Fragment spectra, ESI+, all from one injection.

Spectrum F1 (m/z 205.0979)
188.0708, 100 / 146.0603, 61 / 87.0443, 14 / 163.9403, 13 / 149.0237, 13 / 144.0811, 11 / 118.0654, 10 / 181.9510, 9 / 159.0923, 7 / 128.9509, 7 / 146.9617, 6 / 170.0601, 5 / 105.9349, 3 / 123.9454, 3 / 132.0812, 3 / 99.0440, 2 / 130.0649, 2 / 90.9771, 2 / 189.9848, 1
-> Level 3: C11H12N2O2 | [M+H]+ | Tryptophan or isomer | NC(Cc1c[nH]c2ccccc12)C(=O)O The isomer O=C(O)CNCc1c[nH]c2ccccc12 fits about as well. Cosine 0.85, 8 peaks. Observed at 68 s.
Assigned peaks: 118.0654 = C8H8N+ (loss of C3H5NO2); 130.0649 = C9H8N+ (loss of C2H5NO2); 132.0812 = C9H10N+ (loss of C2H3NO2); 144.0811 = C10H10N+ (loss of CH3NO2); 146.0603 = C9H8NO+ (loss of C2H5NO); 159.0923 = C10H11N2+ (loss of CH2O2); 170.0601 = C11H8NO+ (loss of H2O + NH3); 188.0708 = C11H10NO2+ (loss of NH3)

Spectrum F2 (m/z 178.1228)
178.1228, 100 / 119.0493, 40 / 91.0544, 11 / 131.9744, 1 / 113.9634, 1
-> Ion formula C11H16NO+; adduct and structure open. Confidence 1.00. Observed at 71 s.
Candidates for C11H16NO [M]+, with the chance of each: trimethyl(phenacyl)azanium, C[N+](C)(C)CC(=O)c1ccccc1: 0.14; (2-formylphenyl)methyl-trimethylazanium, C[N+](C)(C)Cc1ccccc1C=O: 0.09; trimethyl-(4-methylbenzoyl)azanium, Cc1ccc(C(=O)[N+](C)(C)C)cc1: 0.07; [(E)-2-(4-hydroxyphenyl)ethenyl]-trimethylazanium, C[N+](C)(C)C=Cc1ccc(O)cc1: 0.06; something else: 0.64
Assigned peaks: 91.0544 = C7H7+ (loss of C4H9NO); 119.0493 = C8H7O+ (loss of C3H9N); 178.1228 = C11H16NO+ (precursor)

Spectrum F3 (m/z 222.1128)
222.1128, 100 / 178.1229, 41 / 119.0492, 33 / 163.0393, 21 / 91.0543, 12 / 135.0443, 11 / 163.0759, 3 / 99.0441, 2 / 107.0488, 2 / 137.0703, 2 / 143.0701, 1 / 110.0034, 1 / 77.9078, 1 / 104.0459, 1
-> Ion formula C12H16NO3+; adduct and structure open. Confidence 1.00. Observed at 71 s.
Assigned peaks: 91.0543 = C7H7+; 99.0441 = C5H7O2+; 107.0488 = C7H7O+; 119.0492 = C8H7O+; 135.0443 = C8H7O2+ (loss of C4H9NO); 163.0393 = C9H7O3+ (loss of C3H9N); 163.0759 = C10H11O2+ (loss of C2H5NO); 178.1229 = C11H16NO+ (loss of CO2); 222.1128 = C12H16NO3+ (precursor)

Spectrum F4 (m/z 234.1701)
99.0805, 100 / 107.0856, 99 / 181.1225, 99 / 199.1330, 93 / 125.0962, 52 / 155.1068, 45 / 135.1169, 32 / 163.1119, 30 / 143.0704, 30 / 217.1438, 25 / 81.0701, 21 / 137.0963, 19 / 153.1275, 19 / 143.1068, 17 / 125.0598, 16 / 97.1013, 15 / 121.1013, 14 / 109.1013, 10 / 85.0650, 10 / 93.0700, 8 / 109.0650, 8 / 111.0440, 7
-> Ion C11H24NO4+, likely [M+NH4]+ of C11H20O4; structure open. Confidence 1.00. Observed at 75 s.
Assigned peaks: 81.0701 = C6H9+; 85.0650 = C5H9O+; 93.0700 = C7H9+; 97.1013 = C7H13+; 99.0805 = C6H11O+; 107.0856 = C8H11+; 109.0650 = C7H9O+; 109.1013 = C8H13+; 111.0440 = C6H7O2+; 121.1013 = C9H13+; 125.0598 = C7H9O2+; 125.0962 = C8H13O+; 135.1169 = C10H15+ (loss of CH9NO4); 137.0963 = C9H13O+ (loss of C2H11NO3); 143.1068 = C8H15O2+ (loss of C3H9NO2); 153.1275 = C10H17O+ (loss of CH7NO3); 155.1068 = C9H15O2+ (loss of C2H9NO2); 163.1119 = C11H15O+ (loss of H9NO3); 181.1225 = C11H17O2+ (loss of 2 H2O + NH3); 199.1330 = C11H19O3+ (loss of H2O + NH3); 217.1438 = C11H21O4+ (loss of NH3)

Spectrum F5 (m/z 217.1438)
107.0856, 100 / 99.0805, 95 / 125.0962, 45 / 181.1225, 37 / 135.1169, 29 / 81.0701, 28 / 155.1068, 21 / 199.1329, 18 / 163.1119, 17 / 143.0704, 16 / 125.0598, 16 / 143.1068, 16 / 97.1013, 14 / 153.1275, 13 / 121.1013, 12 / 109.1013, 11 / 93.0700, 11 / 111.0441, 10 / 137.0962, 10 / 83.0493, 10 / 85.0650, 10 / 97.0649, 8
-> Ion formula C11H21O4+; adduct and structure open. Confidence 1.00. Observed at 80 s.
Assigned peaks: 81.0701 = C6H9+; 83.0493 = C5H7O+; 85.0650 = C5H9O+; 93.0700 = C7H9+; 97.0649 = C6H9O+; 97.1013 = C7H13+; 99.0805 = C6H11O+; 107.0856 = C8H11+; 109.1013 = C8H13+; 111.0441 = C6H7O2+; 121.1013 = C9H13+ (loss of C2H8O4); 125.0962 = C8H13O+ (loss of C3H8O3); 135.1169 = C10H15+ (loss of CH6O4); 137.0962 = C9H13O+ (loss of C2H8O3); 143.0704 = C7H11O3+ (loss of C4H10O); 143.1068 = C8H15O2+ (loss of C3H6O2); 153.1275 = C10H17O+ (loss of CH2O2 + H2O); 155.1068 = C9H15O2+ (loss of C2H6O2); 163.1119 = C11H15O+ (loss of 3 H2O); 181.1225 = C11H17O2+ (loss of 2 H2O); 199.1329 = C11H19O3+ (loss of H2O)

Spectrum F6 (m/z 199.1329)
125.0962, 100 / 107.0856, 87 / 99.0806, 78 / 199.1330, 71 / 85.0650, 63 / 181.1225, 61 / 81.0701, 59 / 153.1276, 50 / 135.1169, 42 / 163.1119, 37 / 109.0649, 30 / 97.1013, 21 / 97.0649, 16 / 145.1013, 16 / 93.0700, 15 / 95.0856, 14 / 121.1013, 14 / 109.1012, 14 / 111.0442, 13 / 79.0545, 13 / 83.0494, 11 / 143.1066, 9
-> Ion formula C11H19O3+; adduct and structure open. Confidence 1.00. Observed at 80 s.
Assigned peaks: 79.0545 = C6H7+; 81.0701 = C6H9+; 83.0494 = C5H7O+; 85.0650 = C5H9O+; 93.0700 = C7H9+; 95.0856 = C7H11+; 97.0649 = C6H9O+; 97.1013 = C7H13+; 99.0806 = C6H11O+; 107.0856 = C8H11+ (loss of C3H8O3); 109.0649 = C7H9O+ (loss of C4H10O2); 109.1012 = C8H13+ (loss of C3H6O3); 111.0442 = C6H7O2+ (loss of C5H12O); 121.1013 = C9H13+ (loss of C2H6O3); 125.0962 = C8H13O+ (loss of C3H6O2); 135.1169 = C10H15+ (loss of CH2O2 + H2O); 143.1066 = C8H15O2+ (loss of C3H4O); 145.1013 = C11H13+ (loss of 3 H2O); 153.1276 = C10H17O+ (loss of CH2O2); 163.1119 = C11H15O+ (loss of 2 H2O); 181.1225 = C11H17O2+ (loss of H2O); 199.1330 = C11H19O3+ (precursor)

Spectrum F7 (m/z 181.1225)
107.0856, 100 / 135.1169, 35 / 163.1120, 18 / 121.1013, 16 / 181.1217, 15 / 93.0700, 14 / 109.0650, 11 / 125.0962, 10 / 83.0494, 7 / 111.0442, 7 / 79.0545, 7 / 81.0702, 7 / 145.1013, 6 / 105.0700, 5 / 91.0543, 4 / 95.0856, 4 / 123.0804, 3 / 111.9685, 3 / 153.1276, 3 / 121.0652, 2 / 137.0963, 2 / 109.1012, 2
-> Ion formula C11H17O2+; adduct and structure open. Class: Benzofurans. Confidence 1.00. Observed at 82 s.
Assigned peaks: 79.0545 = C6H7+; 81.0702 = C6H9+; 83.0494 = C5H7O+ (loss of C6H10O); 91.0543 = C7H7+ (loss of C4H10O2); 93.0700 = C7H9+ (loss of C4H8O2); 95.0856 = C7H11+ (loss of C4H6O2); 105.0700 = C8H9+ (loss of C3H8O2); 107.0856 = C8H11+ (loss of C3H6O2); 109.0650 = C7H9O+ (loss of C4H8O); 111.0442 = C6H7O2+ (loss of C5H10); 121.1013 = C9H13+ (loss of C2H4O2); 125.0962 = C8H13O+ (loss of C3H4O); 135.1169 = C10H15+ (loss of CH2O2); 145.1013 = C11H13+ (loss of 2 H2O); 163.1120 = C11H15O+ (loss of H2O); 181.1217 = C11H17O2+ (precursor)

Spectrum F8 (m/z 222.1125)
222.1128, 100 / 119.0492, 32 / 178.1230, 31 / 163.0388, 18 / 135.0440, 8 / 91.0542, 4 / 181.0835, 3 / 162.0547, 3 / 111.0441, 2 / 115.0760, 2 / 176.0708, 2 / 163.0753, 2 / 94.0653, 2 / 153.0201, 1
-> Ion formula C12H16NO3+; adduct and structure open. Confidence 1.00. Observed at 82 s.
Assigned peaks: 91.0542 = C7H7+; 94.0653 = C6H8N+; 111.0441 = C6H7O2+; 115.0760 = C6H11O2+; 119.0492 = C8H7O+; 135.0440 = C8H7O2+ (loss of C4H9NO); 162.0547 = C9H8NO2+ (loss of C3H8O); 163.0388 = C9H7O3+ (loss of C3H9N); 163.0753 = C10H11O2+ (loss of C2H5NO); 176.0708 = C10H10NO2+ (loss of C2H6O); 178.1230 = C11H16NO+ (loss of CO2); 222.1128 = C12H16NO3+ (precursor)

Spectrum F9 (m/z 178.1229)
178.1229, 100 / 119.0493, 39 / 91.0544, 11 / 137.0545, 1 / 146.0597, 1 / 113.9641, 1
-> Ion formula C11H16NO+; adduct and structure open. Confidence 1.00. Observed at 83 s.
Assigned peaks: 91.0544 = C7H7+ (loss of C4H9NO); 119.0493 = C8H7O+ (loss of C3H9N); 178.1229 = C11H16NO+ (precursor)

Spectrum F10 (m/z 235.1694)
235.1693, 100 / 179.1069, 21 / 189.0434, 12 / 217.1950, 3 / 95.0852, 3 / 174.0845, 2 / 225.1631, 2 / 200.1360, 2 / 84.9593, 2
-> Ion formula C15H23O2+; adduct and structure open. Confidence 0.91. Observed at 84 s.
Candidates for C15H22O2 [M+H]+, with the chance of each: 2,2,4,4,5,7-hexamethyl-3H-chromen-6-ol, Cc1cc2c(c(C)c1O)C(C)(C)CC(C)(C)O2: 0.14; 6-methoxy-2,2,4,4,7-pentamethyl-3H-chromene, COc1cc2c(cc1C)OC(C)(C)CC2(C)C: 0.03; something else: 0.83
Assigned peaks: 95.0852 = C7H11+; 179.1069 = C11H15O2+ (loss of C4H8); 235.1693 = C15H23O2+ (precursor)

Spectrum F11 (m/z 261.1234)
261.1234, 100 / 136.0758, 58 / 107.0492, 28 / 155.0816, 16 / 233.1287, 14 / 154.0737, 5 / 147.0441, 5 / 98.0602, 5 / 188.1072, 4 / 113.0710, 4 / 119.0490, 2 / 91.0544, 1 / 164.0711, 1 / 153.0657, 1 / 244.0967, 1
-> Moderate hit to cyclo(tyrosyl-prolyl), O=C1C(Cc2ccc(O)cc2)N=C(O)C2CCCN12; C14H16N2O3 as [M+H]+. The formula is firmer than the structure. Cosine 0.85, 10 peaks. Observed at 90 s.
Assigned peaks: 98.0602 = C5H8NO+; 107.0492 = C7H7O+; 113.0710 = C5H9N2O+; 119.0490 = C8H7O+; 136.0758 = C8H10NO+; 147.0441 = C9H7O2+; 155.0816 = C7H11N2O2+; 188.1072 = C12H14NO+ (loss of C2H3NO2); 233.1287 = C13H17N2O2+ (loss of CO); 261.1234 = C14H17N2O3+ (precursor)

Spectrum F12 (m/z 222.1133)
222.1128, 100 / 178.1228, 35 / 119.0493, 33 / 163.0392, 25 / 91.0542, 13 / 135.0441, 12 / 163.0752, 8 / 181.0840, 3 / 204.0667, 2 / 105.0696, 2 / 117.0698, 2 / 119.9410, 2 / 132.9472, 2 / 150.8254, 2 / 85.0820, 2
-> Ion formula C12H16NO3+; adduct and structure open. Confidence 1.00. Observed at 92 s.
Assigned peaks: 91.0542 = C7H7+; 105.0696 = C8H9+; 117.0698 = C9H9+; 119.0493 = C8H7O+; 135.0441 = C8H7O2+ (loss of C4H9NO); 163.0392 = C9H7O3+ (loss of C3H9N); 163.0752 = C10H11O2+ (loss of C2H5NO); 178.1228 = C11H16NO+ (loss of CO2); 222.1128 = C12H16NO3+ (precursor)

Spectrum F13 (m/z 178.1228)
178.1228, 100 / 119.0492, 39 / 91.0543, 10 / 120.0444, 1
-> Ion formula C11H16NO+; adduct and structure open. Confidence 0.99. Observed at 93 s.
Assigned peaks: 91.0543 = C7H7+ (loss of C4H9NO); 119.0492 = C8H7O+ (loss of C3H9N); 178.1228 = C11H16NO+ (precursor)

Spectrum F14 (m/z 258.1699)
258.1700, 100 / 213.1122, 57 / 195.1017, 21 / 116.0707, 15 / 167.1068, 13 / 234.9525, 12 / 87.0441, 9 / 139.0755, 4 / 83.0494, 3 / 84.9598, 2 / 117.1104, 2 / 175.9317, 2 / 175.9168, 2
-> Ion formula C13H24NO4+; adduct and structure open. Confidence 0.99. Observed at 95 s.
Assigned peaks: 83.0494 = C5H7O+; 87.0441 = C4H7O2+; 139.0755 = C8H11O2+; 167.1068 = C10H15O2+ (loss of C3H9NO2); 195.1017 = C11H15O3+ (loss of C2H9NO); 213.1122 = C11H17O4+ (loss of C2H7N); 258.1700 = C13H24NO4+ (precursor)

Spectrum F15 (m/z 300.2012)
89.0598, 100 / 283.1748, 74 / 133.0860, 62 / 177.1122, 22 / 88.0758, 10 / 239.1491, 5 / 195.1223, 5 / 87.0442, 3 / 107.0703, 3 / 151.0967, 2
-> [M+NH4]+ of C12H26O7: Hexaethylene glycol, OCCOCCOCCOCCOCCOCCO. Class: Organooxygen compounds. Confidence 0.95. Observed at 97 s.
Candidates for C12H26O7 [M+NH4]+, with the chance of each: Hexaethylene glycol, OCCOCCOCCOCCOCCOCCO: 0.95; something else: 0.05
Assigned peaks: 89.0598 = C4H9O2+ (piece *CCOCCO); 133.0860 = C6H13O3+ (piece *CCOCCOCCO); 195.1223 = C8H19O5+ (piece *OCCOCCOCCOCCO); 239.1491 = C10H23O6+ (piece *OCCOCCOCCOCCOCCO); 283.1748 = C12H27O7+ (loss of NH3)

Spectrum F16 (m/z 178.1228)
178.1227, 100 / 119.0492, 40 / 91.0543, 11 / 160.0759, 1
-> Ion formula C11H16NO+; adduct and structure open. Confidence 0.99. Observed at 99 s.
Candidates for C11H16NO [M]+, with the chance of each: trimethyl(phenacyl)azanium, C[N+](C)(C)CC(=O)c1ccccc1: 0.19; [(E)-2-(4-hydroxyphenyl)ethenyl]-trimethylazanium, C[N+](C)(C)C=Cc1ccc(O)cc1: 0.06; trimethyl-(4-methylbenzoyl)azanium, Cc1ccc(C(=O)[N+](C)(C)C)cc1: 0.06; (2-formylphenyl)methyl-trimethylazanium, C[N+](C)(C)Cc1ccccc1C=O: 0.04; something else: 0.65
Assigned peaks: 91.0543 = C7H7+ (loss of C4H9NO); 119.0492 = C8H7O+ (loss of C3H9N); 178.1227 = C11H16NO+ (precursor)

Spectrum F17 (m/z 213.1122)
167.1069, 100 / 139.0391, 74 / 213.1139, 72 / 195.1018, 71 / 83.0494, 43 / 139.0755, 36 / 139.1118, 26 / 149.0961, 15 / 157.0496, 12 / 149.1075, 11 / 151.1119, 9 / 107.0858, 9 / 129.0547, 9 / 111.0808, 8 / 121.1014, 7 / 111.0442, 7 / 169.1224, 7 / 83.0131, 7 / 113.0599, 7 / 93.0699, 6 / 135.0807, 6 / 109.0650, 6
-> Ion formula C11H17O4+; adduct and structure open. Confidence 1.00. Observed at 101 s.
Assigned peaks: 83.0131 = C4H3O2+; 83.0494 = C5H7O+; 93.0699 = C7H9+; 107.0858 = C8H11+; 109.0650 = C7H9O+; 111.0442 = C6H7O2+; 111.0808 = C7H11O+; 113.0599 = C6H9O2+; 121.1014 = C9H13+ (loss of C2H4O4); 129.0547 = C6H9O3+ (loss of C5H8O); 135.0807 = C9H11O+ (loss of C2H6O3); 139.0391 = C7H7O3+ (loss of C4H10O); 139.0755 = C8H11O2+ (loss of C3H6O2); 139.1118 = C9H15O+ (loss of C2H2O3); 149.0961 = C10H13O+ (loss of CH2O2 + H2O); 151.1119 = C10H15O+ (loss of CH2O3); 157.0496 = C7H9O4+ (loss of C4H8); 167.1069 = C10H15O2+ (loss of CH2O2); 169.1224 = C10H17O2+ (loss of CO2); 195.1018 = C11H15O3+ (loss of H2O); 213.1139 = C11H17O4+ (precursor)

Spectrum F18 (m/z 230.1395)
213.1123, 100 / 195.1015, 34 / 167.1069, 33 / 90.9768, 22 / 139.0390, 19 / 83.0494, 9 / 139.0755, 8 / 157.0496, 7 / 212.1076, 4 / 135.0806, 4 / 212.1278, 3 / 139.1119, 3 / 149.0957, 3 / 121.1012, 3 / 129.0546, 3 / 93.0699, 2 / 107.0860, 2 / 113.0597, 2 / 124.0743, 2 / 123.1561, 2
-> Ion C11H20NO4+, likely [M+NH4]+ of C11H16O4; structure open. Confidence 0.98. Observed at 102 s.
Assigned peaks: 83.0494 = C5H7O+; 139.0755 = C8H11O2+ (loss of C3H9NO2); 157.0496 = C7H9O4+ (loss of C4H11N); 167.1069 = C10H15O2+ (loss of CH5NO2); 195.1015 = C11H15O3+ (loss of H2O + NH3); 213.1123 = C11H17O4+ (loss of NH3)

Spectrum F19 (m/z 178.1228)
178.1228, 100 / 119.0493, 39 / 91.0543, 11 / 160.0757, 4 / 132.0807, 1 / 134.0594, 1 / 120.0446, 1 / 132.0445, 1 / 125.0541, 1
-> Ion formula C11H16NO+; adduct and structure open. Confidence 0.99. Observed at 104 s.
Candidates for C11H16NO [M]+, with the chance of each: trimethyl(phenacyl)azanium, C[N+](C)(C)CC(=O)c1ccccc1: 0.19; [(E)-2-(4-hydroxyphenyl)ethenyl]-trimethylazanium, C[N+](C)(C)C=Cc1ccc(O)cc1: 0.06; trimethyl-(4-methylbenzoyl)azanium, Cc1ccc(C(=O)[N+](C)(C)C)cc1: 0.06; (2-formylphenyl)methyl-trimethylazanium, C[N+](C)(C)Cc1ccccc1C=O: 0.04; something else: 0.65
Assigned peaks: 91.0543 = C7H7+ (loss of C4H9NO); 119.0493 = C8H7O+ (loss of C3H9N); 178.1228 = C11H16NO+ (precursor)

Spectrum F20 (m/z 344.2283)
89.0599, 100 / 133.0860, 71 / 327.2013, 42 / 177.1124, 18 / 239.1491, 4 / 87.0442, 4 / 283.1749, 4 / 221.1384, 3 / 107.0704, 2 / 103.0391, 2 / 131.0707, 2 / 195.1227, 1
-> [M+NH4]+ of C14H30O8: heptaethylene glycol, OCCOCCOCCOCCOCCOCCOCCO. Confidence 0.96. Observed at 107 s.
Candidates for C14H30O8 [M+NH4]+, with the chance of each: heptaethylene glycol, OCCOCCOCCOCCOCCOCCOCCO: 0.96; something else: 0.04
Assigned peaks: 89.0599 = C4H9O2+ (piece *CCOCCO); 133.0860 = C6H13O3+ (piece *CCOCCOCCO); 177.1124 = C8H17O4+ (piece *CCOCCOCCOCCO); 239.1491 = C10H23O6+ (piece *OCCOCCOCCOCCOCCO); 327.2013 = C14H31O8+ (loss of NH3)

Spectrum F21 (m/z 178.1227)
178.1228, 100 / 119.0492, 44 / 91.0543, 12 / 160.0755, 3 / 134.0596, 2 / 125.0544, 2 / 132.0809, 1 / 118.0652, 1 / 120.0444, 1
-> Ion formula C11H16NO+; adduct and structure open. Confidence 0.99. Observed at 109 s.
Candidates for C11H16NO [M]+, with the chance of each: trimethyl(phenacyl)azanium, C[N+](C)(C)CC(=O)c1ccccc1: 0.19; [(E)-2-(4-hydroxyphenyl)ethenyl]-trimethylazanium, C[N+](C)(C)C=Cc1ccc(O)cc1: 0.06; trimethyl-(4-methylbenzoyl)azanium, Cc1ccc(C(=O)[N+](C)(C)C)cc1: 0.06; (2-formylphenyl)methyl-trimethylazanium, C[N+](C)(C)Cc1ccccc1C=O: 0.04; something else: 0.65
Assigned peaks: 91.0543 = C7H7+ (loss of C4H9NO); 119.0492 = C8H7O+ (loss of C3H9N); 134.0596 = C8H8NO+ (loss of C3H8); 178.1228 = C11H16NO+ (precursor)

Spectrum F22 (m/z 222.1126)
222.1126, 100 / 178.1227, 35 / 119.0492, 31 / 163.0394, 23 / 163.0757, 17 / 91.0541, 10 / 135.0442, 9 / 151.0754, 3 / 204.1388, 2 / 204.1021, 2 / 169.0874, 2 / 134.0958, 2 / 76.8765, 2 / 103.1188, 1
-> Ion formula C12H16NO3+; adduct and structure open. Confidence 1.00. Observed at 111 s.
Assigned peaks: 91.0541 = C7H7+; 119.0492 = C8H7O+; 134.0958 = C9H12N+ (loss of C3H4O3); 135.0442 = C8H7O2+ (loss of C4H9NO); 151.0754 = C9H11O2+ (loss of C3H5NO); 163.0394 = C9H7O3+ (loss of C3H9N); 163.0757 = C10H11O2+ (loss of C2H5NO); 178.1227 = C11H16NO+ (loss of CO2); 204.1021 = C12H14NO2+ (loss of H2O); 222.1126 = C12H16NO3+ (precursor)

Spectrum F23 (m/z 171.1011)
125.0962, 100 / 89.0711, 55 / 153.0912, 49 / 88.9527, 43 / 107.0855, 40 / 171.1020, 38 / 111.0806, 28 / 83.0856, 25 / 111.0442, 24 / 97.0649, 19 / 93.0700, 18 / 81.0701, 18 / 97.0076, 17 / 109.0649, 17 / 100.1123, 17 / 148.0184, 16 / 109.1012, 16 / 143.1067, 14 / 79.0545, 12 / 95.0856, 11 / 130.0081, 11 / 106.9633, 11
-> Ion C9H15O3+, likely [M+H]+ of C9H14O3; structure open. Confidence 0.90. Observed at 112 s.
Assigned peaks: 79.0545 = C6H7+ (loss of C3H8O3); 81.0701 = C6H9+ (loss of C3H6O3); 83.0856 = C6H11+ (loss of C3H4O3); 93.0700 = C7H9+ (loss of C2H6O3); 95.0856 = C7H11+ (loss of C2H4O3); 97.0649 = C6H9O+ (loss of C3H6O2); 107.0855 = C8H11+ (loss of CH2O2 + H2O); 109.0649 = C7H9O+ (loss of C2H6O2); 109.1012 = C8H13+ (loss of CH2O3); 111.0442 = C6H7O2+ (loss of C3H8O); 111.0806 = C7H11O+ (loss of C2H4O2); 125.0962 = C8H13O+ (loss of CH2O2); 143.1067 = C8H15O2+ (loss of CO); 153.0912 = C9H13O2+ (loss of H2O); 171.1020 = C9H15O3+ (precursor)

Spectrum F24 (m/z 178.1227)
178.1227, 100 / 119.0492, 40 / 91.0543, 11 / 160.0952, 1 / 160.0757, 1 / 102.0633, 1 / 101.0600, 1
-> Ion formula C11H16NO+; adduct and structure open. Confidence 0.99. Observed at 116 s.
Candidates for C11H16NO [M]+, with the chance of each: trimethyl(phenacyl)azanium, C[N+](C)(C)CC(=O)c1ccccc1: 0.19; [(E)-2-(4-hydroxyphenyl)ethenyl]-trimethylazanium, C[N+](C)(C)C=Cc1ccc(O)cc1: 0.06; trimethyl-(4-methylbenzoyl)azanium, Cc1ccc(C(=O)[N+](C)(C)C)cc1: 0.06; (2-formylphenyl)methyl-trimethylazanium, C[N+](C)(C)Cc1ccccc1C=O: 0.04; something else: 0.65
Assigned peaks: 91.0543 = C7H7+ (loss of C4H9NO); 119.0492 = C8H7O+ (loss of C3H9N); 178.1227 = C11H16NO+ (precursor)

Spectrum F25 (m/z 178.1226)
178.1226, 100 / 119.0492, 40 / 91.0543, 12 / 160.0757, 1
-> Ion formula C11H16NO+; adduct and structure open. Confidence 0.99. Observed at 122 s.
Candidates for C11H16NO [M]+, with the chance of each: trimethyl(phenacyl)azanium, C[N+](C)(C)CC(=O)c1ccccc1: 0.19; [(E)-2-(4-hydroxyphenyl)ethenyl]-trimethylazanium, C[N+](C)(C)C=Cc1ccc(O)cc1: 0.06; trimethyl-(4-methylbenzoyl)azanium, Cc1ccc(C(=O)[N+](C)(C)C)cc1: 0.06; (2-formylphenyl)methyl-trimethylazanium, C[N+](C)(C)Cc1ccccc1C=O: 0.04; something else: 0.65
Assigned peaks: 91.0543 = C7H7+ (loss of C4H9NO); 119.0492 = C8H7O+ (loss of C3H9N); 178.1226 = C11H16NO+ (precursor)

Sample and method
Organism: Amycolatopsis
Instrument: Q-Exactive
Study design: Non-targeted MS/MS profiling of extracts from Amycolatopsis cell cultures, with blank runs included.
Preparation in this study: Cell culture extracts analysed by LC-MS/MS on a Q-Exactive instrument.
Material: cell culture extract
Method: Q-Exactive LC-MS/MS
Data set: Amycolatopsis Extracts
Keywords: Amycolatopsis, LC-MS/MS, extracts
